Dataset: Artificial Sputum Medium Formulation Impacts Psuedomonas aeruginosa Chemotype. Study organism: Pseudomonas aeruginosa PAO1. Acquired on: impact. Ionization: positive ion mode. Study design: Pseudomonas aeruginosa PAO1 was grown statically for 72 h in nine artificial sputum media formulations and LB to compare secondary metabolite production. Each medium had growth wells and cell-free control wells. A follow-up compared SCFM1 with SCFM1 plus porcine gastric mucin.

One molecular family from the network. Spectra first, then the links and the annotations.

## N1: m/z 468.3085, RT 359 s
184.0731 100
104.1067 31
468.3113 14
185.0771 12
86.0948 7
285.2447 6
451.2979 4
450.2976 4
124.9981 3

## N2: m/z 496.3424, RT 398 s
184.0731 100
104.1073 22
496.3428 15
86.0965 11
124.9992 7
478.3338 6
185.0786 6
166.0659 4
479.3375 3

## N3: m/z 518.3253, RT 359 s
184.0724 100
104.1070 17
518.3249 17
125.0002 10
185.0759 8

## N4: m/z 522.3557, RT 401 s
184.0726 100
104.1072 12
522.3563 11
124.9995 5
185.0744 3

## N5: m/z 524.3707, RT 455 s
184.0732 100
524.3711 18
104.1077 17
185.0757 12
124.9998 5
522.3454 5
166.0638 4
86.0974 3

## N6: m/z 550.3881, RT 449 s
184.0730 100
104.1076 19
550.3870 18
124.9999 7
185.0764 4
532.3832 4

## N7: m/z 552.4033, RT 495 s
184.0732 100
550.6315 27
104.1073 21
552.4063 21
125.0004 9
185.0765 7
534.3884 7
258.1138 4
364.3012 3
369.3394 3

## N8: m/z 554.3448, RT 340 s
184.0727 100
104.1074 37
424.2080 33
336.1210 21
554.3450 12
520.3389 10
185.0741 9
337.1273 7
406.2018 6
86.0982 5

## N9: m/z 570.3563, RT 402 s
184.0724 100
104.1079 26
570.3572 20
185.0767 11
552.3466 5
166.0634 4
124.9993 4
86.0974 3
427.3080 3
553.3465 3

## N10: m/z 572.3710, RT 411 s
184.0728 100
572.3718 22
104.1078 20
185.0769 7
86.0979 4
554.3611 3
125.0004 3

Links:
N10 = N4 +C4H2 (50.0153)
N4 = N3 +H4 (4.0304)
N9 = N4 +C4 (48.0006)
N4 = N2 +C2H2 (26.0133)
N6 = N4 +C2H4 (28.0325)
N4 = N1 +C4H6 (54.0471)
N5 = N4 +H2 (2.0150)
N7 = N4 +C2H6 (30.0477)
N8 = N4 +O2 (31.9891)

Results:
N4: Level 3: LPC 18:1 | C26H52NO7P | [M+H]+.
N10: Level 3: LPC 22:4 | C30H54NO7P | [M+H]+.
N3: [M+H]+ of LPC 18:3, C26H48NO7P (rule-based lipid annotation). Double-bond position and branching are not determined.
N9: Level 3: LPC 22:5 | C30H52NO7P | [M+H]+. Double-bond position and branching are not determined.
N2: Tentative: LPC 16:0 (C24H50NO7P, [M+H]+). Belongs to lysophosphatidylcholine.
N6: Assigned ions: 124.9999 C2H6O4P+, 104.1076 C5H14NO+. Level 3: LPC 20:1 | C28H56NO7P | [M+H]+.
N1: Level 3: LPC 14:0 | C22H46NO7P | [M+H]+.
N5: Lipid: LPC 18:0 (C26H54NO7P, [M+H]+).
N7: [M+H]+ of LPC 20:0, C28H58NO7P (rule-based lipid annotation).
N8: Likely formula C26H52NO9P ([M+H]+, ion C26H53NO9P+). Likely class: Glycerophospholipids.
